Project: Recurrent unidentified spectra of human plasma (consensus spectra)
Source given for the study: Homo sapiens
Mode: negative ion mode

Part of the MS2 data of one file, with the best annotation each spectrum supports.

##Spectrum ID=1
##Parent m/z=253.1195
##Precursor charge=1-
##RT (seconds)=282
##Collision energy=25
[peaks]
(124.040,100) <C6H6NO2->
(253.119,88) <C12H17N2O4- (precursor)>
(94.030,34) <C5H4NO->
(223.109,21) <C11H15N2O3- (CH2O lost)>
(128.072,9) <C6H10NO2->
(125.044,5)
Annotation: Ion C12H17N2O4-, likely [M-H]- of C12H18N2O4; structure open.
Candidates for C12H18N2O4 [M-H]-, with the chance of each: pyrraline, NC(CCCCn1c(C=O)ccc1CO)C(=O)O, p=23% | Pyridosine, Cc1cc(=O)c(O)cn1CCCCC(N)C(=O)O, p=6% | NC(CCCC[n+]1cc([O-])cc(CO)c1)C(=O)O, p=3% | CCCCC(Nn1c(C=O)ccc1CO)C(=O)O, p=3% | other, p=65%

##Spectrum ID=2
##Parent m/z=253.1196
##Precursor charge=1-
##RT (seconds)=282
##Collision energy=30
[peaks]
(124.040,100) <C6H6NO2->
(94.030,60) <C5H4NO->
(253.119,27) <C12H17N2O4- (precursor)>
(223.109,13) <C11H15N2O3- (CH2O lost)>
(128.072,9) <C6H10NO2->
(125.043,5)
Annotation: Ion C12H17N2O4-, likely [M-H]- of C12H18N2O4; structure open.
Candidates for C12H18N2O4 [M-H]-, with the chance of each: pyrraline, NC(CCCCn1c(C=O)ccc1CO)C(=O)O, p=23% | Pyridosine, Cc1cc(=O)c(O)cn1CCCCC(N)C(=O)O, p=6% | NC(CCCC[n+]1cc([O-])cc(CO)c1)C(=O)O, p=3% | CCCCC(Nn1c(C=O)ccc1CO)C(=O)O, p=3% | other, p=65%

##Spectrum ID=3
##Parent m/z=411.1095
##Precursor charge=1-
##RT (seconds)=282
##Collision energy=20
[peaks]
(134.046,100)
(128.035,67) <C5H6NO3->
(411.108,30) <C15H19N6O6S- (precursor)>
(116.928,4)
(84.045,4) <C4H6NO->
Annotation: Ion C15H19N6O6S-, likely [M-H]- of C15H20N6O6S; structure open.

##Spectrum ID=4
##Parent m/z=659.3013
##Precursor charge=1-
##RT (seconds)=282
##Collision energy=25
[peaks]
(659.300,100) <C26H43N8O12- (precursor)>
(615.273,65) <C24H39N8O11- (C2H4O lost)>
(426.199,53)
(597.263,32) <C24H37N8O10- (C2H6O2 lost)>
(315.167,20)
(641.289,16) <C26H41N8O11- (H2O lost)>
(316.126,13) <C11H18N5O6->
(185.057,11) <C7H9N2O4->
(616.277,10)
(127.051,10) <C5H7N2O2->
(408.189,10)
(184.072,10) <C7H10N3O3->
(245.089,9) <C8H13N4O5->
(128.035,8) <C5H6NO3->
(444.210,8)
(598.253,8)
(369.177,8)
(241.119,7) <C11H17N2O4->
(469.205,7)
(298.115,7)
(298.140,6) <C13H20N3O5->
(642.280,6)
(483.220,5)
(280.130,5) <C13H18N3O4->
(427.203,5)
(145.061,5) <C5H9N2O3->
(301.151,5)
(188.067,5) <C6H10N3O4->
(170.057,4) <C6H8N3O3->
(167.046,4) <C7H7N2O3->
(425.215,3) <C18H29N6O6->
Annotation: Ion C26H43N8O12-, likely [M-H]- of C26H44N8O12; structure open.

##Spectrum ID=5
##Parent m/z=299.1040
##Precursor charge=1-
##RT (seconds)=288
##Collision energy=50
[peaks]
(239.082,100) <C14H11N2O2- (C2H4O2 lost)>
(197.072,35) <C12H9N2O->
(215.082,16) <C12H11N2O2- (C4H4O2 lost)>
(257.093,15) <C14H13N2O3- (C2H2O lost)>
(281.093,11) <C16H13N2O3- (H2O lost)>
(240.086,11)
(134.061,8) <C8H8NO->
(122.025,7) <C6H4NO2->
(214.075,6)
(92.051,6) <C6H6N->
(94.030,6) <C5H4NO->
(256.085,6)
(223.051,6) <C13H7N2O2- (C3H8O2 lost)>
(165.043,5)
(241.061,4) <C13H9N2O3- (C3H6O lost)>
(240.066,4) <C14H10NO3- (C2H5NO lost)>
(238.075,4)
Annotation: Ion formula C16H15N2O4-; adduct and structure open.

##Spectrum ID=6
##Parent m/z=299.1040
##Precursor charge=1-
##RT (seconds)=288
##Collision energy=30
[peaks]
(299.103,100) <C16H15N2O4- (precursor)>
(239.082,24) <C14H11N2O2- (C2H4O2 lost)>
(257.093,19) <C14H13N2O3- (C2H2O lost)>
(281.093,19) <C16H13N2O3- (H2O lost)>
(164.035,6) <C8H6NO3->
(134.061,6) <C8H8NO->
(283.072,5) <C15H11N2O4- (CH4 lost)>
(165.043,3) <C8H7NO3-•>
(282.096,3)
(240.086,2)
(256.085,2)
(258.096,2)
(284.076,1)
(281.198,1)
(215.082,1) <C12H11N2O2- (C4H4O2 lost)>
Annotation: Ion formula C16H15N2O4-; adduct and structure open.

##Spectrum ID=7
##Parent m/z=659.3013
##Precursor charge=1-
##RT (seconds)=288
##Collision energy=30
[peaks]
(426.199,100)
(615.273,45) <C24H39N8O11- (C2H4O lost)>
(316.126,43) <C11H18N5O6->
(127.051,39) <C5H7N2O2->
(184.072,36) <C7H10N3O3->
(597.263,32) <C24H37N8O10- (C2H6O2 lost)>
(315.167,30)
(185.057,30) <C7H9N2O4->
(145.061,26) <C5H9N2O3->
(659.300,21) <C26H43N8O12- (precursor)>
(128.035,21) <C5H6NO3->
(298.116,17) <C11H16N5O5->
(245.089,16) <C8H13N4O5->
(170.057,16) <C6H8N3O3->
(298.140,16) <C13H20N3O5->
(369.177,15)
(280.130,15) <C13H18N3O4->
(408.188,15)
(241.119,13) <C11H17N2O4->
(483.221,12)
(188.067,12) <C6H10N3O4->
(469.204,12)
(425.215,11)
(598.248,11) <C24H36N7O11- (C2H7NO lost)>
(167.046,11) <C7H7N2O3->
(301.151,10) <C12H21N4O5->
(427.202,9)
(444.210,9)
(223.108,9) <C11H15N2O3->
(240.135,9) <C11H18N3O3->
(113.035,8) <C4H5N2O2->
(187.083,8) <C6H11N4O3->
(360.152,8) <C13H22N5O7->
(299.099,7) <C11H15N4O6->
(452.178,7)
(616.277,6)
Annotation: Ion C26H43N8O12-, likely [M-H]- of C26H44N8O12; structure open.

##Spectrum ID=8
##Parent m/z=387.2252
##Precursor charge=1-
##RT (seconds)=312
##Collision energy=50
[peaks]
(116.071,100) <C5H10NO2->
(242.187,86) <C12H24N3O2->
(143.119,74) <C7H15N2O->
(73.040,20) <C2H5N2O->
(197.015,15)
(187.108,12) <C8H15N2O3->
(115.087,11) <C5H11N2O->
(172.109,11) <C7H14N3O2->
(169.098,10) <C8H13N2O2->
(144.959,7)
(128.035,7) <C5H6NO3->
(243.191,6)
(155.082,6) <C7H11N2O2->
(152.071,6) <C8H10NO2->
(126.092,5) <C7H12NO->
(141.103,5) <C7H13N2O->
Annotation: Ion C17H31N4O6-, likely [M-H]- of C17H32N4O6; structure open.
Candidates for C17H32N4O6 [M-H]-, with the chance of each: CC(NC(=O)C(NC(=O)C(N)C(C)O)C(C)C)C(=O)NC(C(=O)O)C(C)C (in silico), p=24% | other, p=76%

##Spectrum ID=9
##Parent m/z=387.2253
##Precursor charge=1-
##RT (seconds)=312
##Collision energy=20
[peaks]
(387.224,100) <C17H31N4O6- (precursor)>
(343.198,42) <C15H27N4O5- (C2H4O lost)>
(116.071,10) <C5H10NO2->
(212.038,5)
(344.201,5)
(241.119,4) <C11H17N2O4->
(117.066,3) <C4H9N2O2->
(203.082,3) <C11H11N2O2->
(187.108,3) <C8H15N2O3->
(113.024,2) <C5H5O3->
(128.035,2) <C5H6NO3->
(369.214,2) <C17H29N4O5- (H2O lost)>
Annotation: Ion C17H31N4O6-, likely [M-H]- of C17H32N4O6; structure open.

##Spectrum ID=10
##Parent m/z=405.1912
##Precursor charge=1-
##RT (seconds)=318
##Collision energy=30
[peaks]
(369.214,100) <C17H29N4O5- (HCl lost)>
(238.119,52) <C11H16N3O3->
(130.087,46) <C6H12NO2->
(325.224,18) <C16H29N4O3- (CHClO2 lost)>
(370.217,13)
(239.122,4)
Annotation: Ion C17H30ClN4O5-, likely [M+Cl]- of C17H30N4O5; structure open.

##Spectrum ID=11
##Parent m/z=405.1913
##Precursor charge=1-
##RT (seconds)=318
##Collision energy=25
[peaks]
(369.214,100) <C17H29N4O5- (HCl lost)>
(238.120,17) <C11H16N3O3->
(370.217,13)
(130.087,11) <C6H12NO2->
(325.224,4) <C16H29N4O3- (CHClO2 lost)>
Annotation: Ion C17H30ClN4O5-, likely [M+Cl]- of C17H30N4O5; structure open.

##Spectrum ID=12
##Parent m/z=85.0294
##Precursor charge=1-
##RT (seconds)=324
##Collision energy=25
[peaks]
(85.029,100) <C4H5O2- (precursor)>
(55.019,12) <C3H3O- (CH2O lost)>
(69.034,7)
(57.034,7) <C3H5O- (CO lost)>
Annotation: Ion C4H5O2-, likely [M-H]- of C4H6O2; structure open.
Candidates for C4H6O2 [M-H]-, with the chance of each: Cyclopropane carboxylic acid, O=C(O)C1CC1, p=25% | 2-methyl-2H-oxet-4-ol, CC1C=C(O)O1, p=12% | OC1CC12CO2 (in silico), p=4% | other, p=59%

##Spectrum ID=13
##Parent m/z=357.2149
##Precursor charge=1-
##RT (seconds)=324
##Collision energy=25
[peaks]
(339.204,100) <C16H27N4O4- (H2O lost)>
(357.214,51) <C16H29N4O5- (precursor)>
(230.151,21) <C10H20N3O3->
(340.207,15)
(186.125,6) <C8H16N3O2->
(86.025,5) <C3H4NO2->
(170.083,4) <C8H12NO3->
(194.094,4) <C9H12N3O2->
Annotation: Ion C16H29N4O5-, likely [M-H]- of C16H30N4O5; structure open.

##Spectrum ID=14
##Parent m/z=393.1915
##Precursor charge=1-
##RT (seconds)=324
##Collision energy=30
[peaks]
(357.214,100) <C16H29N4O5- (HCl lost)>
(339.204,85) <C16H27N4O4- (H3ClO lost)>
(393.191,18)
(358.218,15)
(340.207,12)
(230.151,10) <C10H20N3O3->
(188.913,10)
(178.232,5)
(270.853,5)
Annotation: Ion C16H30ClN4O5-, likely [M+Cl]- of C16H30N4O5; structure open. This ion alone may not settle the call.

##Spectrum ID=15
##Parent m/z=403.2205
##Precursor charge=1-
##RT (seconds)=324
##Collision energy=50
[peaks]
(230.151,100) <C10H20N3O3->
(168.115,98) <C8H14N3O->
(83.051,76) <C5H7O->
(86.025,34) <C3H4NO2->
(169.099,31) <C8H13N2O2->
(186.125,27) <C8H16N3O2->
(210.125,26) <C10H16N3O2->
(85.041,17) <C3H5N2O->
(212.141,16) <C10H18N3O2->
(339.204,13) <C16H27N4O4- (CH2O2 + H2O lost)>
(125.073,12) <C6H9N2O->
(126.056,11) <C6H8NO2->
(187.109,9) <C8H15N2O3->
(124.077,7) <C7H10NO->
(231.155,7)
(169.118,7)
(108.046,7) <C6H6NO->
(194.094,6) <C9H12N3O2->
(200.141,6) <C9H18N3O2->
(143.083,5) <C6H11N2O2->
(170.082,5) <C8H12NO3->
(167.083,4) <C8H11N2O2->
(82.066,4) <C5H8N->
(151.088,4) <C8H11N2O->
(81.035,4) <C5H5O->
Annotation: Ion formula C17H31N4O7-; adduct and structure open. This ion alone may not settle the call.

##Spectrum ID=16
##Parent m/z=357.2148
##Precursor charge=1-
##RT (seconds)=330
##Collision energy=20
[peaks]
(357.214,100) <C16H29N4O5- (precursor)>
(339.204,71) <C16H27N4O4- (H2O lost)>
(340.207,10)
(230.151,5) <C10H20N3O3->
Annotation: Ion C16H29N4O5-, likely [M-H]- of C16H30N4O5; structure open.

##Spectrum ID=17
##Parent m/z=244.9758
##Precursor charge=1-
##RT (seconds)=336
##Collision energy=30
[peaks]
(200.986,100) <C7H5O5S- (CO2 lost)>
(198.970,67)
(154.980,41)
(156.996,27) <C6H5O3S- (C2O4 lost)>
(188.986,22) <C6H5O5S- (C2O2 lost)>
(116.929,9)
(170.975,9)
(201.989,7)
(199.973,5)
Annotation: Ion formula C8H5O7S-; adduct and structure open.

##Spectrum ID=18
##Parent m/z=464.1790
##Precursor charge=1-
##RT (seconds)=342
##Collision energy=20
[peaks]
(464.178,100) <C20H26N5O8- (precursor)>
(332.125,47) <C16H18N3O5->
(446.168,23) <C20H24N5O7- (H2O lost)>
(128.035,8) <C5H6NO3->
(185.056,7) <C7H9N2O4->
(299.099,6) <C11H15N4O6->
(333.128,5)
(188.067,5) <C6H10N3O4->
(152.995,4)
(350.135,4) <C16H20N3O6->
(131.046,4) <C4H7N2O3->
(447.149,4)
(221.092,3) <C11H13N2O3->
Annotation: Ion C20H26N5O8-, likely [M-H]- of C20H27N5O8; structure open. Class: Polypeptides.
Candidates for C20H27N5O8 [M-H]-, with the chance of each: NC(=O)CC(N)C(=O)NC(CCC(=O)O)C(=O)NCC(=O)NC(Cc1ccccc1)C(=O)O (in silico), p=9% | NC(Cc1ccccc1)C(=O)NC(CCC(=O)O)C(=O)NCC(=O)NCC(=O)NCC(=O)O, p=3% | other, p=88%
